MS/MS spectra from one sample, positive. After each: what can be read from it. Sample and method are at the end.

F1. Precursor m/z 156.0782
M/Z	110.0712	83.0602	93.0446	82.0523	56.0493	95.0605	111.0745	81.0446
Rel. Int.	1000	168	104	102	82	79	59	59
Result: Assigned ions: 110.0712 C5H8N3+, 95.0605 C5H7N2+, 93.0446 C5H5N2+, 83.0602 C4H7N2+, 81.0446 C4H5N2+, 56.0493 C3H6N+. Level 2: histidine | C6H9N3O2 | [M+H]+ | NC(Cc1cnc[nH]1)C(=O)O. Eluted at 33 s.

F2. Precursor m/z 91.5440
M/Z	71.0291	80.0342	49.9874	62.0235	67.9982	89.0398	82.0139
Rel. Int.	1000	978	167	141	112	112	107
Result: Unassigned. Eluted at 34 s.

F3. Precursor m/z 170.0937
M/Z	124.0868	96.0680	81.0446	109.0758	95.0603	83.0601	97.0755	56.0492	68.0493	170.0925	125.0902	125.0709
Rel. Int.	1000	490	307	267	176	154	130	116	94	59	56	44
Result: The precursor loses CH2O2 (formic acid (or H2O + CO)) to 124.0868, C2H5NO2 (glycine) to 95.0603. C7H11N3O2, seen as [M+H]+. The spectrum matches 1-Methyl-L-histidine, Cn1cnc(CC(N)C(=O)O)c1 (MSI level 2). The spectrum does not separate it from 3-methylhistidine (Cn1cncc1CC(N)C(=O)O). Eluted at 35 s.

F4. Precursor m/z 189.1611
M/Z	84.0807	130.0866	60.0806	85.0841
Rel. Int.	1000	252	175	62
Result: Neutral losses: C3H9N (trimethylamine) to 130.0866. Characteristic ions: 60.0806 protonated trimethylamine. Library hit: Nepsilon,nepsilon,nepsilon-trimethyllysine; C9H20N2O2; [M+H]+; C[N+](C)(C)CCCCC(N)C(=O)[O-]. Eluted at 36 s.

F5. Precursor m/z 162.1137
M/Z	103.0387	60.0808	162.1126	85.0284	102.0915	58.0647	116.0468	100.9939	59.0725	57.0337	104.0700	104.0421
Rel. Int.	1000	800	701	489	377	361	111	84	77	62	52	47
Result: Fragment formulas: 103.0387 C4H7O3+, 85.0284 C4H5O2+, 60.0808 C3H10N+. Ion formula C7H16NO3+; adduct and structure open. Eluted at 39 s.

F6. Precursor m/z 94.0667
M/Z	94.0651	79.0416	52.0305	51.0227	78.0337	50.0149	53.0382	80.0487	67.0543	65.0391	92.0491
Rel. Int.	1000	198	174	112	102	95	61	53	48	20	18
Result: Main product ions: 78.0337 C5H4N+, 51.0227 C4H3+. Ion formula C6H8N+; adduct and structure open. Class: Pyridines and derivatives. Eluted at 41 s.

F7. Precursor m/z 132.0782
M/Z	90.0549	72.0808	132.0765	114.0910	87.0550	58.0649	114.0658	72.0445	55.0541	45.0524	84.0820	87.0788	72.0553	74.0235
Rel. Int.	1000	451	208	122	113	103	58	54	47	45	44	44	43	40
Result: Fragments: 114.0658 C4H8N3O+, 90.0549 C3H8NO2+, 87.0550 C3H7N2O+, 58.0649 C3H8N+. C4H10N3O2+; most likely C4H9N3O2 as [M+H]+. No structure assigned. Eluted at 42 s.
Chance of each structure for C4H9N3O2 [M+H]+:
Creatine, CN(CC(=O)O)C(=N)N: 42%
2-carbamimidamidopropanoic acid, CC(NC(=N)N)C(=O)O: 9%
other: 49%

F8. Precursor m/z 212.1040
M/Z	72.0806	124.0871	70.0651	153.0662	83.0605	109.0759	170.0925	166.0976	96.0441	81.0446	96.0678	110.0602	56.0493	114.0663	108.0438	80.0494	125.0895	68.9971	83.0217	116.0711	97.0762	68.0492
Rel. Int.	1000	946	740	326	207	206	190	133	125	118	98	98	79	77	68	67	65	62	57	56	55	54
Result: Assigned ions: 124.0871 C6H10N3+, 72.0806 C4H10N+. C9H14N3O3+; most likely C9H13N3O3 as [M+H]+. No structure assigned. Eluted at 43 s.

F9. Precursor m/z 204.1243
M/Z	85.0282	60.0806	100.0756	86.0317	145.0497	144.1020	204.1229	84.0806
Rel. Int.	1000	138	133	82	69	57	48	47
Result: Losses: C3H9N (trimethylamine) to 145.0497. Characteristic ions: 85.0282 acylcarnitine marker, 60.0806 protonated trimethylamine. [M]+, C9H18NO4, CC(=O)OC(CC(=O)O)C[N+](C)(C)C, Acetylcarnitine [level 2] In shorthand, CAR 2:0. Eluted at 45 s.

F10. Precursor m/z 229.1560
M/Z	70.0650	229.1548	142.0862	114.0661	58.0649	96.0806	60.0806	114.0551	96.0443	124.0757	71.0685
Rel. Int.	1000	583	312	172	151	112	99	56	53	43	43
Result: Main product ions: 142.0862 C7H12NO2+, 114.0551 C5H8NO2+, 96.0806 C6H10N+, 70.0650 C4H8N+, 60.0806 C3H10N+, 58.0649 C3H8N+. Ion formula C11H21N2O3+; adduct and structure open. Class: Carboxylic acids and derivatives. Eluted at 45 s.
Chance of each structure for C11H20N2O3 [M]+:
Tmap, CC(C(=O)N1CCCC1C(=O)[O-])[N+](C)(C)C: 30%
other: 70%

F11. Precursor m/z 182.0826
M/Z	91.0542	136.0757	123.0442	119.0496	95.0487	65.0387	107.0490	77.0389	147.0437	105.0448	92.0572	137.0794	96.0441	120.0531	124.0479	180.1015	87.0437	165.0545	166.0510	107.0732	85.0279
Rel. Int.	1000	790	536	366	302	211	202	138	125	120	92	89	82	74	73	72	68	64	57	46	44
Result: The precursor loses CH2O2 (formic acid (or H2O + CO)) to 136.0757. Marker ions: 136.0757 tyrosine immonium, 91.0542 benzyl/tropylium. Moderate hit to Tyrosine, NC(Cc1ccc(O)cc1)C(=O)O; C9H11NO3 as [M+H]+. The formula is firmer than the structure. Eluted at 45 s.

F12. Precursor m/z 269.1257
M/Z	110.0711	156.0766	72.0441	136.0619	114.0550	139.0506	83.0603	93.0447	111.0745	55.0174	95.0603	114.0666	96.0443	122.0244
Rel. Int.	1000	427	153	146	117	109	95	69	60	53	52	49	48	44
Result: Main product ions: 156.0766 C6H10N3O2+, 114.0550 C5H8NO2+, 110.0711 C5H8N3+, 72.0441 C3H6NO+. C11H16N4O4, [M+H]+: N-Acetyl-L-carnosine or an isomer (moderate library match). CC(=O)NCCC(=O)NC(Cc1cnc[nH]1)C(=O)O. Eluted at 46 s.

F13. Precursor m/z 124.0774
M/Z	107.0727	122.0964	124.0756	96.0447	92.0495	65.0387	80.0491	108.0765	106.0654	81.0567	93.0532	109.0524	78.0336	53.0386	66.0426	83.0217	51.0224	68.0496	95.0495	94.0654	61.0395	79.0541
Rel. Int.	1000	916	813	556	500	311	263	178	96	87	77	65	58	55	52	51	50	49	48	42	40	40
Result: Main product ions: 96.0447 C5H6NO+, 92.0495 C6H6N+. Ion formula C7H10NO+; adduct and structure open. Class: Pyridines and derivatives. Eluted at 47 s.

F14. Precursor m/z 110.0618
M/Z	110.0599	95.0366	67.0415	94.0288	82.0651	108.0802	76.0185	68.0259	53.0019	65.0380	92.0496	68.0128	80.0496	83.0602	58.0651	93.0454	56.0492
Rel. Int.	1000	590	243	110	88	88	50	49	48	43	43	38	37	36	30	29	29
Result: Fragments: 94.0288 C5H4NO+, 82.0651 C5H8N+. Ion formula C6H8NO+; adduct and structure open. Eluted at 47 s.

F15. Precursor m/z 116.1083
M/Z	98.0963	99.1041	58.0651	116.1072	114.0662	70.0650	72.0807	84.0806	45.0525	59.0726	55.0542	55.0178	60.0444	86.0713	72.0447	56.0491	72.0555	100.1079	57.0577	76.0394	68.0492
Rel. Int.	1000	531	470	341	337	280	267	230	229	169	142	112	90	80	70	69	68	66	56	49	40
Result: Main product ions: 98.0963 C6H12N+, 84.0806 C5H10N+, 72.0807 C4H10N+, 70.0650 C4H8N+, 58.0651 C3H8N+, 55.0542 C4H7+. Ion formula C6H14NO+; adduct and structure open. Eluted at 49 s.

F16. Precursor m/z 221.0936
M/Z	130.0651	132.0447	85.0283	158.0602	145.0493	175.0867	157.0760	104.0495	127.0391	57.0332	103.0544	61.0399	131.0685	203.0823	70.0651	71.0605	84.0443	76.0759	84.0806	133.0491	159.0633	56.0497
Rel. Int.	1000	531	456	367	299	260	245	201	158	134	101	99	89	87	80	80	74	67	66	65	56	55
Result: Level 4: C11H12N2O3 | [M+H]+. Eluted at 52 s.

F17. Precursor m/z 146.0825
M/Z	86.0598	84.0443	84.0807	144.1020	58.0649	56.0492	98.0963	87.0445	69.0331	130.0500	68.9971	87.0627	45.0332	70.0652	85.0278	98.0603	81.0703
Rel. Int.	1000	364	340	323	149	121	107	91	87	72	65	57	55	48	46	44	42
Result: Main product ions: 86.0598 C4H8NO+, 84.0807 C5H10N+, 84.0443 C4H6NO+, 58.0649 C3H8N+. C6H12NO3+; most likely C6H11NO3 as [M+H]+. No structure assigned. Eluted at 55 s.
Chance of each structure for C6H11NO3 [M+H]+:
4-acetamidobutanoate, CC(=O)NCCCC(=O)O: 26%
other: 74%

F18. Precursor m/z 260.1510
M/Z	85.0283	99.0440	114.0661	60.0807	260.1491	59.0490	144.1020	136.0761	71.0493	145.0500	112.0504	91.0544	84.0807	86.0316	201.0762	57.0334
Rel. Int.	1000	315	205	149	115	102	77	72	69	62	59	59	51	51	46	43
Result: Main product ions: 144.1020 C7H14NO2+, 136.0761 C8H10NO+, 99.0440 C5H7O2+, 85.0283 C4H5O2+, 60.0807 C3H10N+, 59.0490 C3H7O+. [M+H]+ of CAR 5:1;O, C12H21NO5 (rule-based lipid annotation). Eluted at 56 s.

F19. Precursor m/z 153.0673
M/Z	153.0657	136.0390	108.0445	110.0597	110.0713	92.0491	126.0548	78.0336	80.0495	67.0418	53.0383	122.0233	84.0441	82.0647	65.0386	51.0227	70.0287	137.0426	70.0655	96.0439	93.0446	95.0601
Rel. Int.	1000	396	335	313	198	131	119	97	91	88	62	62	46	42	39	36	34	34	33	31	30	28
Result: Neutral losses: H3N (ammonia) to 136.0390. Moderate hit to N1-Methyl-2-pyridone-5-carboxamide, Cn1cc(C(=N)O)ccc1=O; C7H8N2O2 as [M+H]+. The formula is firmer than the structure. Eluted at 58 s.

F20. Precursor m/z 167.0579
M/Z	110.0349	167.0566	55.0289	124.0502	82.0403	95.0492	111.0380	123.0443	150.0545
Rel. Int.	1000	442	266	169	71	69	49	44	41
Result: Assigned ions: 124.0502 C5H6N3O+, 110.0349 C4H4N3O+, 55.0289 C2H3N2+. C6H7N4O2+; most likely C6H6N4O2 as [M+H]+. No structure assigned. Eluted at 58 s.
Chance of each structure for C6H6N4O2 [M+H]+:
1-Methylxanthine, Cn1c(=O)[nH]c2nc[nH]c2c1=O: 10%
5-hydroxy-4,7-dihydro-1H-imidazo[4,5-e][1,4]diazepin-8-one, O=C1NC=C(O)Nc2nc[nH]c21: 5%
other: 85%

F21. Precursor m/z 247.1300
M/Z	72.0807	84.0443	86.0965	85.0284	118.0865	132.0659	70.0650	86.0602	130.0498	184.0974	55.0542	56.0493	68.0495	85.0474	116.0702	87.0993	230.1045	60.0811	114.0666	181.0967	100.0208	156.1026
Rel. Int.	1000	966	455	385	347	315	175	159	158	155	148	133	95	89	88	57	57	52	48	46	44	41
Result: Fragment formulas: 86.0965 C5H12N+, 84.0443 C4H6NO+, 72.0807 C4H10N+. C10H19N2O5+; most likely C10H18N2O5 as [M+H]+. No structure assigned. Eluted at 59 s.
Chance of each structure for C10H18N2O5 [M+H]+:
gamma-glutamylvaline, CC(C)C(NC(=O)CCC(N)C(=O)O)C(=O)O: 36%
H-glu-val-oh, CC(C)C(NC(=O)C(N)CCC(=O)O)C(=O)O: 5%
2-amino-5-[[(1S)-1-carboxybutyl]amino]-5-oxopentanoic acid, CCCC(NC(=O)CCC(N)C(=O)O)C(=O)O: 5%
other: 54%

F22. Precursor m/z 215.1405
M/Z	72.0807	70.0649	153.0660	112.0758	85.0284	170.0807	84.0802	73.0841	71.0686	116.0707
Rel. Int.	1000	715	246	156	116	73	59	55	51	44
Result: Assigned ions: 153.0660 C7H9N2O2+, 112.0758 C6H10NO+, 72.0807 C4H10N+, 70.0649 C4H8N+. C10H19N2O3+; most likely C10H18N2O3 as [M+H]+. No structure assigned. Eluted at 60 s.
Chance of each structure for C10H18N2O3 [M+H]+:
1-[2-(propylamino)acetyl]pyrrolidine-2-carboxylic acid, CCCNCC(=O)N1CCCC1C(=O)O: 7%
Valylproline, CC(C)C(N)C(=O)N1CCCC1C(=O)O: 5%
1-[2-(propan-2-ylamino)acetyl]pyrrolidine-2-carboxylic acid, CC(C)NCC(=O)N1CCCC1C(=O)O: 4%
other: 84%

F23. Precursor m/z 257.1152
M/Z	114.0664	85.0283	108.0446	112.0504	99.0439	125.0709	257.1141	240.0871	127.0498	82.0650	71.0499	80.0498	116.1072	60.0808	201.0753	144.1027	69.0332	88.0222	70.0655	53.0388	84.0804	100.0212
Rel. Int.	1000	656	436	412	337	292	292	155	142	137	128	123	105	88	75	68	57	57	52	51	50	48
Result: Fragments: 240.0871 C11H14NO5+, 127.0498 C5H7N2O2+, 125.0709 C6H9N2O+, 108.0446 C6H6NO+, 99.0439 C5H7O2+, 85.0283 C4H5O2+. C11H17N2O5+; most likely C11H16N2O5 as [M+H]+. No structure assigned. Eluted at 63 s.
Chance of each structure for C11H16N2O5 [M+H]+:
1-(beta-Ribofuranosyl)-1,4-dihydronicotinamide, NC(=O)C1=CN(C2OC(CO)C(O)C2O)C=CC1: 49%
other: 51%

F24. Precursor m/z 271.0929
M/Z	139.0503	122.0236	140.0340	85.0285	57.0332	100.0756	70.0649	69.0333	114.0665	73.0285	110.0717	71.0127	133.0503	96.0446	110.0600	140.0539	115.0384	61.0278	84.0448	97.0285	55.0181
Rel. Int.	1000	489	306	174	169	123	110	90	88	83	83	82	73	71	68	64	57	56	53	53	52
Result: Assigned ions: 140.0340 C6H6NO3+, 139.0503 C6H7N2O2+, 122.0236 C6H4NO2+, 85.0285 C4H5O2+. C11H15N2O6+; most likely C11H14N2O6 as [M+H]+. No structure assigned. Eluted at 64 s.
Chance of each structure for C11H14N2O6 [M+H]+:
1 Beta-ribofuranosylpyridin-4-one 3-carboxamide, NC(=O)c1cn(C2OC(CO)C(O)C2O)ccc1=O: 14%
NC(=O)c1cccn(C2OC(CO)C(O)C2O)c1=O: 6%
other: 80%

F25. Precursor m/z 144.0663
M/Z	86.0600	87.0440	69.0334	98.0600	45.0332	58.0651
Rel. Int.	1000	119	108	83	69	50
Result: Assigned ions: 98.0600 C5H8NO+, 87.0440 C4H7O2+, 86.0600 C4H8NO+, 69.0334 C4H5O+. Ion formula C6H10NO3+; adduct and structure open. Eluted at 64 s.
Chance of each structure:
4-[(2-hydroxyacetyl)amino]butanoic acid, O=C(O)CCCNC(=O)CO as [M+H-H2O]+ (in silico): 11%
1,4-oxazocane-3,8-dione, O=C1COC(=O)CCCN1 as [M+H]+: 8%
other: 81%

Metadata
Source: Homo sapiens
Acquired on: impact II
Material: urine
Dose: High concentration
Method: reversed-phase, positive mode
Project: MetaboLights MTBLS1572 - GNPS Comparison of Full-Scan, Data-Dependent, and Data-Independent Acquisition Modes in Liquid Chromatography-Mass Spectrometry Based Untargeted Metabolomics.
